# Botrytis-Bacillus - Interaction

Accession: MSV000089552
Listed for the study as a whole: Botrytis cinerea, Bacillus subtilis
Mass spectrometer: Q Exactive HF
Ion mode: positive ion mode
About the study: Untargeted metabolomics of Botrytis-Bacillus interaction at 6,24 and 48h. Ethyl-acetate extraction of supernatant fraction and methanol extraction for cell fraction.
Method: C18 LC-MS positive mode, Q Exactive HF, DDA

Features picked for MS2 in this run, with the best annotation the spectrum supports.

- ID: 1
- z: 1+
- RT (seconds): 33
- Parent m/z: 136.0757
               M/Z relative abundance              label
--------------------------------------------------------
           91.0547                999 C7H7+ (loss of CH3NO)
          109.0109                 67
          119.0494                353 C8H7O+ (loss of NH3)
          130.9817                 61
          136.0758                304        precursor
Result: The ion is C8H10NO+. Possibly formed in the source. Confidence 1.00.

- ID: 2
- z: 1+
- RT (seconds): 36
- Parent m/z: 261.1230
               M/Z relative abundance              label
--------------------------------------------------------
           70.0657                999 C4H8N+ pyrrolinium (proline/pyrrolidine immonium)
           98.0605                165          C5H8NO+
          107.0495                361 C7H7O+ hydroxybenzyl
          113.0712                 51         C5H9N2O+
          136.0757                914 C8H10NO+ tyrosine immonium
          147.0440                 55          C9H7O2+
          154.0737                100      C7H10N2O2+•
          155.0815                180 C7H11N2O2+ from *C1N=C(O)C2CCCN2C1=O
          233.1284                 72 C13H17N2O2+ (loss of CO)
          261.1232                480        precursor
Result: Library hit: cyclo(tyrosyl-prolyl); C14H16N2O3; [M+H]+; C(c1ccc(O)cc1)C1N=C(O)C2CCCN2C1=O.

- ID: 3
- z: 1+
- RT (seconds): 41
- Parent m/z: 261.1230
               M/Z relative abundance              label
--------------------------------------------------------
           70.0658                999 C4H8N+ pyrrolinium (proline/pyrrolidine immonium)
           98.0604                152          C5H8NO+
          107.0495                361 C7H7O+ hydroxybenzyl
          113.0712                 46         C5H9N2O+
          136.0757                904 C8H10NO+ tyrosine immonium
          147.0441                 59          C9H7O2+
          154.0737                 96
          155.0815                192 C7H11N2O2+ from *C1N=C(O)C2CCCN2C1=O
          233.1285                 80 C13H17N2O2+ (loss of CO)
          261.1233                550        precursor
Result: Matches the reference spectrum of cyclo(tyrosyl-prolyl). Formula C14H16N2O3, ion [M+H]+, structure c1cc(CC2N=C(O)C3CCCN3C2=O)ccc1O.

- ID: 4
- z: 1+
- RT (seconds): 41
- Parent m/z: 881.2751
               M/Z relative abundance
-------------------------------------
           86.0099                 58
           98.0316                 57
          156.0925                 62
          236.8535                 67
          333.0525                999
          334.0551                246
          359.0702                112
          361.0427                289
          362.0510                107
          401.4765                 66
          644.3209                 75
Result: No annotation.

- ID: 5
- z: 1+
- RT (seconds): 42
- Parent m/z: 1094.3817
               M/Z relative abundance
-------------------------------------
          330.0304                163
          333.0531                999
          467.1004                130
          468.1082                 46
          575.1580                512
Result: No annotation.

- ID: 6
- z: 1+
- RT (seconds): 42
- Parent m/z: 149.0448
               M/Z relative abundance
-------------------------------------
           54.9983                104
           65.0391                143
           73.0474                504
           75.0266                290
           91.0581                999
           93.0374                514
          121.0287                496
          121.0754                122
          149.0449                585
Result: Unknown.

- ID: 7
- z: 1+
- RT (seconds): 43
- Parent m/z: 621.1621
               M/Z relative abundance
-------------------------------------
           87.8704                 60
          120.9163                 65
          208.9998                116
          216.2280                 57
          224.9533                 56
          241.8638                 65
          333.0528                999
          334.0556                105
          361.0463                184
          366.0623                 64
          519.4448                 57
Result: Unknown.

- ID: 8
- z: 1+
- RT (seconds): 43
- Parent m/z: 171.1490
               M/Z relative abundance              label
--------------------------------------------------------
           55.0549                100            C4H7+
           56.9654                 61
           70.0656                 51           C4H8N+
           72.0450                947 C3H6NO+ (loss of C6H13N)
           83.0862                250 C6H11+ (loss of C3H8N2O)
           86.0970                121 C5H12N+ (loss of C4H7NO)
           89.0714                999 C3H9N2O+ (loss of C6H10)
          100.1123                 63 C6H14N+ (loss of C3H5NO)
          107.0495                107
          114.0915                 59 C6H12NO+ (loss of C3H7N)
          126.0919                 81 C7H12NO+ (loss of C2H7N)
          146.0543                 46
          168.0490                 53
          171.1493                886        precursor
Result: Likely formula C9H18N2O ([M+H]+, ion C9H19N2O+). Confidence 0.93.
Structure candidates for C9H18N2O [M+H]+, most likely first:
  3-Cyclohexyl-1,1-dimethylurea, CN(C)C(=O)NC1CCCCC1 (37%)
  something else (63%)

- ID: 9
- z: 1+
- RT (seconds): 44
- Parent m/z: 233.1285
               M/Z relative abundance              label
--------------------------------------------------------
           70.0657                999           C4H8N+
          119.0493                 47           C8H7O+
          121.0649                 94           C8H9O+
          122.0603                 91
          136.0757                421 C8H10NO+ (loss of C5H7NO)
          147.0439                 86 C9H7O2+ (loss of C4H10N2)
          164.0704                 98
          188.1068                475 C12H14NO+ (loss of CH3NO)
          233.1286                215        precursor
Result: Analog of tyrosyl-proline (NC(Cc1ccc(O)cc1)C(=O)N1CCCC1C(=O)O); mass difference -46.0055, -CH2O2. Formula C13H16N2O2, [M+H]+. The scaffold is a hypothesis.

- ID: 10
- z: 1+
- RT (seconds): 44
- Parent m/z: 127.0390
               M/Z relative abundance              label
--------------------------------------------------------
           53.0392                 23 C4H5+ (loss of C2H2O3)
           55.0184                 13 C3H3O+ (loss of C3H4O2)
           57.0341                 12 C3H5O+ (loss of C3H2O2)
           65.0390                  8 C5H5+ (loss of CH2O3)
           67.0184                 18 C4H3O+ (loss of C2H4O2)
           68.9978                 25 C3HO2+ (loss of C3H6O)
           69.0341                  8 C4H5O+ (loss of C2H2O2)
           70.0655                 10
           71.0498                 71 C4H7O+ (loss of C2O2)
           81.0340                 67 C5H5O+ (loss of CH2O2)
           81.0704                 22
           85.0289                 22 C4H5O2+ (loss of C2H2O)
           87.0082                 32 C3H3O3+ (loss of C3H4)
           99.0444                134 C5H7O2+ (loss of CO)
          109.0287                145 C6H5O2+ (loss of H2O)
          116.9662                 17
          127.0391                999        precursor
Result: The ion is C6H7O3+. Confidence 1.00.

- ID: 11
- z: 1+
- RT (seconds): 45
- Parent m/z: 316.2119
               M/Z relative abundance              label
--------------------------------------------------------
           62.0608                 77          C2H8NO+
           81.0704                 91            C6H9+
          102.0917                999         C5H12NO+
          115.0388                 54          C5H7O3+
          123.1170                230           C9H15+
          128.1072                 40         C7H14NO+
          316.2115                175        precursor
Result: Likely formula C16H29NO5 ([M+H]+, ion C16H30NO5+). Likely class: Fatty Acyls. Confidence 0.90.
Structure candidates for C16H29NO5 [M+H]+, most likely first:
  COC(=O)CCC(=O)OCCN1C(C)(C)CC(O)CC1(C)C (11%)
  CC1(C)CC(OC(=O)CCCC(=O)O)CC(C)(C)N1CCO (in silico) (3%)
  COC(=O)CCC(=O)OC1CC(C)(C)N(CCO)C(C)(C)C1 (in silico) (3%)
  something else (83%)

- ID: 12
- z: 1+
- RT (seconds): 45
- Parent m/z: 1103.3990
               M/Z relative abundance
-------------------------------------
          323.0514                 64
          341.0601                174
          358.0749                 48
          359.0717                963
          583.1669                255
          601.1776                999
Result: Unassigned.

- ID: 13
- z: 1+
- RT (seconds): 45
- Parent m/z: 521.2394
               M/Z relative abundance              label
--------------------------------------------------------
           70.0657                507           C4H8N+
          107.0493                135           C7H7O+
          136.0757                388         C8H10NO+
          154.0741                 41
          155.0813                107       C7H11N2O2+
          217.9557                 77
          217.9827                 69
          233.1284                 55      C13H17N2O2+
          261.1233                999      C14H17N2O3+
Result: The ion is C28H33N4O6+. Confidence 1.00.

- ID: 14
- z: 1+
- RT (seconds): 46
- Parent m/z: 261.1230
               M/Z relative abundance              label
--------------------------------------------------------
           70.0657                999 C4H8N+ pyrrolinium (proline/pyrrolidine immonium)
           98.0604                168          C5H8NO+
          107.0494                367 C7H7O+ hydroxybenzyl
          113.0712                 51         C5H9N2O+
          136.0757                894 C8H10NO+ tyrosine immonium
          147.0440                 53          C9H7O2+
          154.0737                101      C7H10N2O2+•
          155.0815                183 C7H11N2O2+ from *C1N=C(O)C2CCCN2C1=O
          233.1284                 73 C13H17N2O2+ (loss of CO)
          261.1232                415        precursor
Result: Neutral formula C14H16N2O3 ([M+H]+); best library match cyclo(tyrosyl-prolyl), SMILES C12CCCN1C(=O)C(Cc1ccc(O)cc1)N=C2O.

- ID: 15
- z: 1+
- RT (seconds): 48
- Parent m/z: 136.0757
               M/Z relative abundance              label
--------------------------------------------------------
           91.0547                999 C7H7+ (loss of CH3NO)
          118.0652                 41 C8H8N+ (loss of H2O)
          119.0493                388 C8H7O+ (loss of NH3)
          136.0756                371        precursor
Result: The ion is C8H10NO+. Confidence 1.00.

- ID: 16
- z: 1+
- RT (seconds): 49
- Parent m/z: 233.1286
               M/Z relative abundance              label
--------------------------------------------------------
           70.0658                999           C4H8N+
          121.0649                103           C8H9O+
          122.0603                103          C7H8NO+
          136.0758                434 C8H10NO+ (loss of C5H7NO)
          147.0441                102 C9H7O2+ (loss of C4H10N2)
          164.0705                118 C9H10NO2+ (loss of C4H7N)
          188.1071                541 C12H14NO+ (loss of CH3NO)
          220.7894                 56
          233.1286                247        precursor
Result: The ion is C13H17N2O2+. Confidence 1.00.

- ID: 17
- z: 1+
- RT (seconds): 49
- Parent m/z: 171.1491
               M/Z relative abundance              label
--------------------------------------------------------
           55.0548                103            C4H7+
           56.9655                 74
           72.0450                877 C3H6NO+ (loss of C6H13N)
           83.0861                263 C6H11+ (loss of C3H8N2O)
           89.0715                999 C3H9N2O+ (loss of C6H10)
          100.1124                103 C6H14N+ (loss of C3H5NO)
          107.0494                110
          108.0526                 42
          171.1493                966        precursor
Result: Likely formula C9H18N2O ([M+H]+, ion C9H19N2O+). Confidence 0.92.
Structure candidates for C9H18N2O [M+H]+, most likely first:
  3-Cyclohexyl-1,1-dimethylurea, CN(C)C(=O)NC1CCCCC1 (37%)
  something else (63%)

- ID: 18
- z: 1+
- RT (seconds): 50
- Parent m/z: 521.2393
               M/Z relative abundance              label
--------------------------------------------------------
           70.0657                505           C4H8N+
          107.0497                120           C7H7O+
          136.0758                349         C8H10NO+
          155.0815                 88       C7H11N2O2+
          233.1279                 53
          261.1232                999      C14H17N2O3+
Result: The ion is C28H33N4O6+. Confidence 1.00.

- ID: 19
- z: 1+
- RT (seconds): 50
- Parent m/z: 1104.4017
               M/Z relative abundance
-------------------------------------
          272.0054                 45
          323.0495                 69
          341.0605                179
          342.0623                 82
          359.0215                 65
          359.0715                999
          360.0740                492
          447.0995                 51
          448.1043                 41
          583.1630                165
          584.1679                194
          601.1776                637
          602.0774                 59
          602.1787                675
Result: Unknown.

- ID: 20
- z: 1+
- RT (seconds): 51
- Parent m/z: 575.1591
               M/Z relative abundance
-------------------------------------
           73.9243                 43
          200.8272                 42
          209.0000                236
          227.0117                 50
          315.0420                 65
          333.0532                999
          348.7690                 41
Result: No annotation.
